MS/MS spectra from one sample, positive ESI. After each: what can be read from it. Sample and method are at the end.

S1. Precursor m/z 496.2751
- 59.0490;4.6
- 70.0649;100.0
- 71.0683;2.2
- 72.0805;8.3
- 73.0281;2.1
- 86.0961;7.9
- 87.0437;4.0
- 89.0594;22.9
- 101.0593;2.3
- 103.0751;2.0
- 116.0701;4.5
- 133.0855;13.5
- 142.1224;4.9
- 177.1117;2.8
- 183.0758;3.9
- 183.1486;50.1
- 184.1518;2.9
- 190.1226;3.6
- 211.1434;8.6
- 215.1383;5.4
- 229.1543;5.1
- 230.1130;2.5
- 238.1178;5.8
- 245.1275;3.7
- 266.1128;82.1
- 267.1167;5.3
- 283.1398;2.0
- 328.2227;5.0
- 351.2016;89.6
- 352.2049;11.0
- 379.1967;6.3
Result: Ion C23H38N5O7+, likely [M+H]+ of C23H37N5O7; structure open. Class: Polypeptides. Confidence 0.91. RT 8.5 min.
Possible structures for C23H37N5O7 [M+H]+ (probability): CCC(C)C(NC(=O)C1CCCN1C(=O)CNC(=O)C1CCC(=O)N1)C(=O)NC(C(=O)O)C(C)C (in silico) (8%); CC(C)CC(NC(=O)C1CCCN1C(=O)CNC(=O)C1CCC(=O)N1)C(=O)NC(C(=O)O)C(C)C (in silico) (6%); not listed (86%)
Fragment ions: 59.0490 = C3H7O+; 70.0649 = C4H8N+; 72.0805 = C4H10N+; 86.0961 = C5H12N+; 87.0437 = C4H7O2+; 89.0594 = C4H9O2+; 116.0701 = C5H10NO2+; 133.0855 = C6H13O3+; 142.1224 = C8H16NO+; 183.1486 = C10H19N2O+; 211.1434 = C11H19N2O2+; 215.1383 = C10H19N2O3+; 229.1543 = C11H21N2O3+; 238.1178 = C11H16N3O3+; 266.1128 = C12H16N3O4+; 328.2227 = C16H30N3O4+; 351.2016 = C17H27N4O4+; 379.1967 = C18H27N4O5+

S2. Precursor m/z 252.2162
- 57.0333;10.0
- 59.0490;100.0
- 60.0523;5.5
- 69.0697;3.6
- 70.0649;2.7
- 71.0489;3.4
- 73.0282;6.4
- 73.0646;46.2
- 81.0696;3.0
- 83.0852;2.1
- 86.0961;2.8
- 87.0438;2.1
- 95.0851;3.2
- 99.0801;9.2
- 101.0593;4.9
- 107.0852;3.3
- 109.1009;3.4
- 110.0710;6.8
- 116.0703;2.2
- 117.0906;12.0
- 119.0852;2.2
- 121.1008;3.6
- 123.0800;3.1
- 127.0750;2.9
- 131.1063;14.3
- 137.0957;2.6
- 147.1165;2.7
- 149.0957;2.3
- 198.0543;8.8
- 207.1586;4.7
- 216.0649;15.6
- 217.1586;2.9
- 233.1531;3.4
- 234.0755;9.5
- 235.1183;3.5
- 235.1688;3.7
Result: Ion C12H30NO4+, likely [M+NH4]+ of C12H26O4; structure open. Class: Organooxygen compounds. Confidence 0.93. RT 8.5 min.
Fragment ions: 57.0333 = C3H5O+; 59.0490 = C3H7O+; 73.0282 = C3H5O2+; 73.0646 = C4H9O+; 99.0801 = C6H11O+; 101.0593 = C5H9O2+; 117.0906 = C6H13O2+; 131.1063 = C7H15O2+; 207.1586 = C10H23O4+ (loss of C2H7N)

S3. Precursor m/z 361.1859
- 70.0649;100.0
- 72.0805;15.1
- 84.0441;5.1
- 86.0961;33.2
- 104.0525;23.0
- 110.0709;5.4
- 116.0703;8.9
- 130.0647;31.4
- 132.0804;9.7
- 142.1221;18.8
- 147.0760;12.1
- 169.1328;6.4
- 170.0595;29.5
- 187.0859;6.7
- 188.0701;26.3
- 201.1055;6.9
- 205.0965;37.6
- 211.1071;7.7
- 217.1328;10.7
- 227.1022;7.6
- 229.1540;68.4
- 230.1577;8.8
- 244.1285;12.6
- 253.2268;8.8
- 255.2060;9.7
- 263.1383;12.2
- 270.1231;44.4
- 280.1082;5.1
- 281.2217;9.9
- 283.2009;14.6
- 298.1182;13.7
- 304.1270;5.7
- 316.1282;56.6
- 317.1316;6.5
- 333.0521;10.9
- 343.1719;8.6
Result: Formula only (level 4): C18H24N4O4, [M+H]+. RT 8.5 min.
Fragment ions: 70.0649 = C4H8N+; 72.0805 = C4H10N+; 84.0441 = C4H6NO+; 86.0961 = C5H12N+; 110.0709 = C5H8N3+; 116.0703 = C5H10NO2+; 130.0647 = C9H8N+; 132.0804 = C9H10N+; 142.1221 = C8H16NO+; 147.0760 = C5H11N2O3+; 169.1328 = C9H17N2O+; 170.0595 = C11H8NO+; 187.0859 = C11H11N2O+; 188.0701 = C11H10NO2+; 205.0965 = C11H13N2O2+; 211.1071 = C10H15N2O3+; 217.1328 = C13H17N2O+; 227.1022 = C10H15N2O4+; 229.1540 = C11H21N2O3+; 244.1285 = C10H18N3O4+; 263.1383 = C14H19N2O3+ (loss of C4H6N2O); 270.1231 = C15H16N3O2+ (loss of C3H9NO2); 298.1182 = C16H16N3O3+ (loss of C2H9NO); 316.1282 = C16H18N3O4+ (loss of C2H7N)

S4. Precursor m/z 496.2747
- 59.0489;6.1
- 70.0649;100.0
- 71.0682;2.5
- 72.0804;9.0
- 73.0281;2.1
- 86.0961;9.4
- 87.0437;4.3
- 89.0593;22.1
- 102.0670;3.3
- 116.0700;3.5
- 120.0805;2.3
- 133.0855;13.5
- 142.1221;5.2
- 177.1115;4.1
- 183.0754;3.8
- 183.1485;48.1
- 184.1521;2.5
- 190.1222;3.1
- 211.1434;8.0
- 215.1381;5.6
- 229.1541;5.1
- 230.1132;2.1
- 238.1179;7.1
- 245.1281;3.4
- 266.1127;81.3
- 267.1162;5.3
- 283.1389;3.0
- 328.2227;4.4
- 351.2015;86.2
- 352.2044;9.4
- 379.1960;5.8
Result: Ion C23H38N5O7+, likely [M+H]+ of C23H37N5O7; structure open. Class: Polypeptides. Confidence 0.91. RT 8.5 min.
Possible structures for C23H37N5O7 [M+H]+ (probability): CCC(C)C(NC(=O)C1CCCN1C(=O)CNC(=O)C1CCC(=O)N1)C(=O)NC(C(=O)O)C(C)C (in silico) (8%); CC(C)CC(NC(=O)C1CCCN1C(=O)CNC(=O)C1CCC(=O)N1)C(=O)NC(C(=O)O)C(C)C (in silico) (6%); not listed (86%)
Fragment ions: 59.0489 = C3H7O+; 70.0649 = C4H8N+; 72.0804 = C4H10N+; 86.0961 = C5H12N+; 87.0437 = C4H7O2+; 89.0593 = C4H9O2+; 133.0855 = C6H13O3+; 142.1221 = C8H16NO+; 177.1115 = C8H17O4+; 183.1485 = C10H19N2O+; 211.1434 = C11H19N2O2+; 215.1381 = C10H19N2O3+; 229.1541 = C11H21N2O3+; 238.1179 = C11H16N3O3+; 266.1127 = C12H16N3O4+; 328.2227 = C16H30N3O4+; 351.2015 = C17H27N4O4+; 379.1960 = C18H27N4O5+

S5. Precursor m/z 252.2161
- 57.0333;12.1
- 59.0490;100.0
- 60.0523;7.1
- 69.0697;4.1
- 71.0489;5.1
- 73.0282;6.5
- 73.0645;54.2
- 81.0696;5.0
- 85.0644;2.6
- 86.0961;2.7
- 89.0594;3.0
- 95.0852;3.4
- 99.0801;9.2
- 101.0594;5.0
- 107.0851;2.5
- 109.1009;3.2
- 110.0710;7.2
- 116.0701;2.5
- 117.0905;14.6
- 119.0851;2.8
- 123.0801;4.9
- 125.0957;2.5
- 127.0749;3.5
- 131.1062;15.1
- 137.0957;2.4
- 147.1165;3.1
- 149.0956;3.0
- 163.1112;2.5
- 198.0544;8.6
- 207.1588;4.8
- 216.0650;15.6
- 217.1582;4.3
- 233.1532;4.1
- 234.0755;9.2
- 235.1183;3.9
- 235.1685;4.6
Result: Ion C12H30NO4+, likely [M+NH4]+ of C12H26O4; structure open. Class: Organooxygen compounds. Confidence 0.93. RT 8.5 min.
Fragment ions: 57.0333 = C3H5O+; 59.0490 = C3H7O+; 69.0697 = C5H9+; 71.0489 = C4H7O+; 73.0282 = C3H5O2+; 73.0645 = C4H9O+; 81.0696 = C6H9+; 99.0801 = C6H11O+; 101.0594 = C5H9O2+; 117.0905 = C6H13O2+; 123.0801 = C8H11O+; 131.1062 = C7H15O2+; 207.1588 = C10H23O4+ (loss of C2H7N)

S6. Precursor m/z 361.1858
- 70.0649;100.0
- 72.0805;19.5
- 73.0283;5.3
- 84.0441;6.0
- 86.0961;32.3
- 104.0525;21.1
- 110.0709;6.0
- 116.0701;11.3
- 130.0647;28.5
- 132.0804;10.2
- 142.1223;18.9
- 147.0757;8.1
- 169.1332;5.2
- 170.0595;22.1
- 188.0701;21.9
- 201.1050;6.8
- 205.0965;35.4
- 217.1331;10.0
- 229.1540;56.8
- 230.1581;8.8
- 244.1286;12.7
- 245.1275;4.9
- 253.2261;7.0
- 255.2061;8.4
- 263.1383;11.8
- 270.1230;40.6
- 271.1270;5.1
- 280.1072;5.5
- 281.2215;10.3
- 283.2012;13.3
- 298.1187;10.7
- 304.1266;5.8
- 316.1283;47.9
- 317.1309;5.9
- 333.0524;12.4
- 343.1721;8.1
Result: Formula C18H24N4O4 ([M+H]+), rings plus double bonds: 9. No structure assigned. RT 8.5 min.
Fragment ions: 70.0649 = C4H8N+; 72.0805 = C4H10N+; 73.0283 = C3H5O2+; 84.0441 = C4H6NO+; 86.0961 = C5H12N+; 110.0709 = C5H8N3+; 116.0701 = C5H10NO2+; 130.0647 = C9H8N+; 132.0804 = C9H10N+; 142.1223 = C8H16NO+; 147.0757 = C5H11N2O3+; 169.1332 = C9H17N2O+; 170.0595 = C11H8NO+; 188.0701 = C11H10NO2+; 205.0965 = C11H13N2O2+; 217.1331 = C13H17N2O+; 229.1540 = C11H21N2O3+; 244.1286 = C10H18N3O4+; 245.1275 = C14H17N2O2+; 263.1383 = C14H19N2O3+ (loss of C4H6N2O); 270.1230 = C15H16N3O2+ (loss of C3H9NO2); 280.1072 = C16H14N3O2+ (loss of C2H11NO2); 316.1283 = C16H18N3O4+ (loss of C2H7N)

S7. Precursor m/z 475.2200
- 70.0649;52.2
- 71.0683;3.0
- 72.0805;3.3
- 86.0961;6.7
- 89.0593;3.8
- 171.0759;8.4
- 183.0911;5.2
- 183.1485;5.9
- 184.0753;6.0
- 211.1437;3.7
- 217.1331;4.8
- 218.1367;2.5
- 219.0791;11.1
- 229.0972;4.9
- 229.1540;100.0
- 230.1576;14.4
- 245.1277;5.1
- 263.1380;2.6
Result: The ion is C20H35N4O7S+. Confidence 1.00. RT 8.5 min.
Fragment ions: 70.0649 = C4H8N+; 86.0961 = C5H12N+; 171.0759 = C7H11N2O3+; 183.1485 = C10H19N2O+; 217.1331 = C13H17N2O+; 229.0972 = C13H13N2O2+; 229.1540 = C11H21N2O3+; 245.1277 = C14H17N2O2+

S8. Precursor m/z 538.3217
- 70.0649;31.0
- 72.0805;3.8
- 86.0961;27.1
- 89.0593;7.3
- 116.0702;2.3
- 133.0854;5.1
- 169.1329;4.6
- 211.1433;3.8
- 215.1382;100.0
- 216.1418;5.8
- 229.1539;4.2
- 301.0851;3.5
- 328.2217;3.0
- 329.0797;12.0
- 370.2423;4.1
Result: Ion C26H44N5O7+, likely [M+H]+ of C26H43N5O7; structure open. Class: Polypeptides. Confidence 0.95. RT 8.5 min.
Fragment ions: 70.0649 = C4H8N+; 86.0961 = C5H12N+; 169.1329 = C9H17N2O+; 215.1382 = C10H19N2O3+; 229.1539 = C11H21N2O3+

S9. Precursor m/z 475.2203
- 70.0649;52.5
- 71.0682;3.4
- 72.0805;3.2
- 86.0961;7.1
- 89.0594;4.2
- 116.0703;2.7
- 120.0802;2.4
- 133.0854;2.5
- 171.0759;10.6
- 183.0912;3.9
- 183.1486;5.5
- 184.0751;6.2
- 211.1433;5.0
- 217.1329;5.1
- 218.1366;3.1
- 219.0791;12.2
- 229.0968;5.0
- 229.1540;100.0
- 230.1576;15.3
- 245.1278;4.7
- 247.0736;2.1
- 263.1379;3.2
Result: Ion C20H35N4O7S+, likely [M+H]+ of C20H34N4O7S; structure open. Confidence 0.95. RT 8.5 min.
Possible structures for C20H34N4O7S [M+H]+ (probability): CCC(C)C(NC(=O)C1CCCN1C(=O)C(CCSC)NC(=O)C(N)CC(=O)O)C(=O)O (in silico) (8%); CSCCC(NC(=O)C(N)CC(=O)O)C(=O)N1CCCC1C(=O)NC(CC(C)C)C(=O)O (in silico) (4%); not listed (88%)
Fragment ions: 70.0649 = C4H8N+; 86.0961 = C5H12N+; 89.0594 = C4H9O2+; 171.0759 = C7H11N2O3+; 183.1486 = C10H19N2O+; 211.1433 = C11H19N2O2+; 217.1329 = C13H17N2O+; 229.0968 = C13H13N2O2+; 229.1540 = C11H21N2O3+; 245.1278 = C14H17N2O2+

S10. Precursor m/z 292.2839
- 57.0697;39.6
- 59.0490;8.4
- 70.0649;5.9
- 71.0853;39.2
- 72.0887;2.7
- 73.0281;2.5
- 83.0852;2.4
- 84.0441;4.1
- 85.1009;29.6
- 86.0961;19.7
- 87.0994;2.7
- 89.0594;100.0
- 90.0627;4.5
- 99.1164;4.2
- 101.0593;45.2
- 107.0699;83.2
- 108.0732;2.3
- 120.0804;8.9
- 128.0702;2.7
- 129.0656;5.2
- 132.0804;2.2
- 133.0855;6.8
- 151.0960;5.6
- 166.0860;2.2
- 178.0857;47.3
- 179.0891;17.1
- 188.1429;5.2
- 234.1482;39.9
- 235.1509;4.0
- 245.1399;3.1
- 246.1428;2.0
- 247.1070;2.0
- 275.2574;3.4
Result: Ion C16H38NO3+, likely [M+NH4]+ of C16H34O3; structure open. Class: Organooxygen compounds. Confidence 0.94. RT 8.5 min.
Possible structures for C16H34O3 [M+NH4]+ (probability): 2-(2-dodecoxyethoxy)ethanol, CCCCCCCCCCCCOCCOCCO (10%); not listed (90%)
Fragment ions: 57.0697 = C4H9+; 59.0490 = C3H7O+; 71.0853 = C5H11+; 85.1009 = C6H13+; 99.1164 = C7H15+; 101.0593 = C5H9O2+; 107.0699 = C4H11O3+

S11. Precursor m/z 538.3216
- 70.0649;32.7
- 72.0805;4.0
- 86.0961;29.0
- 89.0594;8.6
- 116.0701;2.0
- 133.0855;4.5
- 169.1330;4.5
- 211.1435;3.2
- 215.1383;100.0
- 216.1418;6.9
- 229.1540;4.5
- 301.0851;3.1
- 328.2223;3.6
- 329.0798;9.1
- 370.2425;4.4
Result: Ion C26H44N5O7+, likely [M+H]+ of C26H43N5O7; structure open. Class: Polypeptides. Confidence 0.95. RT 8.5 min.
Fragment ions: 70.0649 = C4H8N+; 86.0961 = C5H12N+; 169.1330 = C9H17N2O+; 215.1383 = C10H19N2O3+; 229.1540 = C11H21N2O3+; 370.2425 = C17H32N5O4+

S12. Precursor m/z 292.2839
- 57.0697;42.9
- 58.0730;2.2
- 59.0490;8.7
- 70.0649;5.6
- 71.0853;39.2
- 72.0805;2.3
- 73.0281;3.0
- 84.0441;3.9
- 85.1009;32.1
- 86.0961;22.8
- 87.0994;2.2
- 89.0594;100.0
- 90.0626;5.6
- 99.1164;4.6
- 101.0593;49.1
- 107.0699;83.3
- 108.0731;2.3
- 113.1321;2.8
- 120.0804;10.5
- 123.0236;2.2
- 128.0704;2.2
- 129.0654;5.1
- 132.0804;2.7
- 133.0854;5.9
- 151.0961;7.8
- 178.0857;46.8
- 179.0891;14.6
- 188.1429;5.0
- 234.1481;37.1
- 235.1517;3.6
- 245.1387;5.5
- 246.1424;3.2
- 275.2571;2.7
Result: The ion is C16H38NO3+. Class: Organooxygen compounds. Confidence 0.99. RT 8.5 min.
Fragment ions: 57.0697 = C4H9+; 59.0490 = C3H7O+; 71.0853 = C5H11+; 85.1009 = C6H13+; 99.1164 = C7H15+; 101.0593 = C5H9O2+; 107.0699 = C4H11O3+

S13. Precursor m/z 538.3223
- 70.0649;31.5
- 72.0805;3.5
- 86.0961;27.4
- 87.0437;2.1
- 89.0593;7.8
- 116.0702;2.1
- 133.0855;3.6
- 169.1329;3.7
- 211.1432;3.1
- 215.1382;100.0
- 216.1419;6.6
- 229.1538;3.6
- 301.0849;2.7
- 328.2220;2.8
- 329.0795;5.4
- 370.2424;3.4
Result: Ion C26H44N5O7+, likely [M+H]+ of C26H43N5O7; structure open. Class: Polypeptides. Confidence 0.96. RT 8.5 min.
Fragment ions: 70.0649 = C4H8N+; 86.0961 = C5H12N+; 215.1382 = C10H19N2O3+

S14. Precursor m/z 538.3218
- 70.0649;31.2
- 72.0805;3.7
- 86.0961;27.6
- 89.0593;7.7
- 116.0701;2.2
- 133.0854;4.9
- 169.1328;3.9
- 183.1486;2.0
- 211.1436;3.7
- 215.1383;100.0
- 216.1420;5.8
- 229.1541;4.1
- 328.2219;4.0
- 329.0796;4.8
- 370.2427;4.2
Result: Ion C26H44N5O7+, likely [M+H]+ of C26H43N5O7; structure open. Class: Polypeptides. Confidence 0.96. RT 8.5 min.
Fragment ions: 70.0649 = C4H8N+; 86.0961 = C5H12N+; 215.1383 = C10H19N2O3+; 229.1541 = C11H21N2O3+; 370.2427 = C17H32N5O4+

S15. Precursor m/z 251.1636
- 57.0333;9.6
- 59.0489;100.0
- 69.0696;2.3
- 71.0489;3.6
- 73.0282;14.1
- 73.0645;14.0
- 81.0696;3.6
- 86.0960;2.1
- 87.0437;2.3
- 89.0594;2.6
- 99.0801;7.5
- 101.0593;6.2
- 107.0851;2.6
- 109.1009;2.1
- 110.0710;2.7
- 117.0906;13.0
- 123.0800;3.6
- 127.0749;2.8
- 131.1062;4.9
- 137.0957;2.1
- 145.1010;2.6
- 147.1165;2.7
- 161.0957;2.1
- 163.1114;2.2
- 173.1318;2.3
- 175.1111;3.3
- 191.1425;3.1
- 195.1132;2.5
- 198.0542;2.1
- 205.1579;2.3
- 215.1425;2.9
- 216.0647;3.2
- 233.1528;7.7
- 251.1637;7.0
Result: The ion is C15H23O3+. Confidence 1.00. RT 8.5 min.
Fragment ions: 57.0333 = C3H5O+; 59.0489 = C3H7O+; 73.0282 = C3H5O2+; 73.0645 = C4H9O+; 99.0801 = C6H11O+; 101.0593 = C5H9O2+; 117.0906 = C6H13O2+; 131.1062 = C7H15O2+; 233.1528 = C15H21O2+ (loss of H2O); 251.1637 = C15H23O3+ precursor

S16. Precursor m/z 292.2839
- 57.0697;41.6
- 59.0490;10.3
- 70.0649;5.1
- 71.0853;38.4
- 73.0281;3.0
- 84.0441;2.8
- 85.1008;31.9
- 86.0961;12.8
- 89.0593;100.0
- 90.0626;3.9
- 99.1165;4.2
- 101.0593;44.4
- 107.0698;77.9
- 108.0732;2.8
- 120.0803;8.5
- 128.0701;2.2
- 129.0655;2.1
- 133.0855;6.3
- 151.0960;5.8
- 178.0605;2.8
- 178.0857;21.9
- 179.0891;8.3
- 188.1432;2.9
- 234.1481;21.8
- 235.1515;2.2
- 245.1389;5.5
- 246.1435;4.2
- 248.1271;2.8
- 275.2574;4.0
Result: The ion is C16H38NO3+. Class: Organooxygen compounds. Confidence 0.99. RT 8.6 min.
Fragment ions: 57.0697 = C4H9+; 59.0490 = C3H7O+; 71.0853 = C5H11+; 85.1008 = C6H13+; 99.1165 = C7H15+; 101.0593 = C5H9O2+; 107.0698 = C4H11O3+

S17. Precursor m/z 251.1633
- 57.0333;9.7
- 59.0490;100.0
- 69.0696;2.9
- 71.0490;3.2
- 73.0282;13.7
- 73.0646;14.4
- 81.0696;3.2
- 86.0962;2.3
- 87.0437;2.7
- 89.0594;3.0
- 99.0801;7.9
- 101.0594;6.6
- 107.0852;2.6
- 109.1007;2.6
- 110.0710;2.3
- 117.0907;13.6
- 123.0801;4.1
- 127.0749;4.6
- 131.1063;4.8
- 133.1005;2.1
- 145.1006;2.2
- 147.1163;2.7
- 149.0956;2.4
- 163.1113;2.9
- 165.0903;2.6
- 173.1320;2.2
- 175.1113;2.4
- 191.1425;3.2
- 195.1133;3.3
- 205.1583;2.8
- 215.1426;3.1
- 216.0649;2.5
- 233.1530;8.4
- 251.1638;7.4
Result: The ion is C15H23O3+. Confidence 1.00. RT 8.6 min.
Fragment ions: 57.0333 = C3H5O+; 59.0490 = C3H7O+; 73.0282 = C3H5O2+; 73.0646 = C4H9O+; 99.0801 = C6H11O+; 101.0594 = C5H9O2+; 117.0907 = C6H13O2+; 123.0801 = C8H11O+; 127.0749 = C7H11O2+; 131.1063 = C7H15O2+; 233.1530 = C15H21O2+ (loss of H2O); 251.1638 = C15H23O3+ precursor

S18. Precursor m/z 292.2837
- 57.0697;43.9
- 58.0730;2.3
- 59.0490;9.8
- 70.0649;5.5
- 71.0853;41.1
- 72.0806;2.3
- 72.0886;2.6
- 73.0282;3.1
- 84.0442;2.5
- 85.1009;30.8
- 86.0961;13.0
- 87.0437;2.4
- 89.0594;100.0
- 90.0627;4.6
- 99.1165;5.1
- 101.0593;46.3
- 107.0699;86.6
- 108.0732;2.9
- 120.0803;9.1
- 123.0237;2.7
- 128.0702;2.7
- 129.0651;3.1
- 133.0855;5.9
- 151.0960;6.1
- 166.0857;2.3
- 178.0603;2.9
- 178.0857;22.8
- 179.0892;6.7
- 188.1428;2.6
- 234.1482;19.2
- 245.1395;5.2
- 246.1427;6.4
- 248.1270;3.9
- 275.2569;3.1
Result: The ion is C16H38NO3+. Class: Organooxygen compounds. Confidence 0.99. RT 8.6 min.
Fragment ions: 57.0697 = C4H9+; 59.0490 = C3H7O+; 71.0853 = C5H11+; 85.1009 = C6H13+; 99.1165 = C7H15+; 101.0593 = C5H9O2+; 107.0699 = C4H11O3+

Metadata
Organism or sample type: Archangium primigenium
Acquired on: Orbitrap Fusion
Method: Orbitrap Fusion
Study: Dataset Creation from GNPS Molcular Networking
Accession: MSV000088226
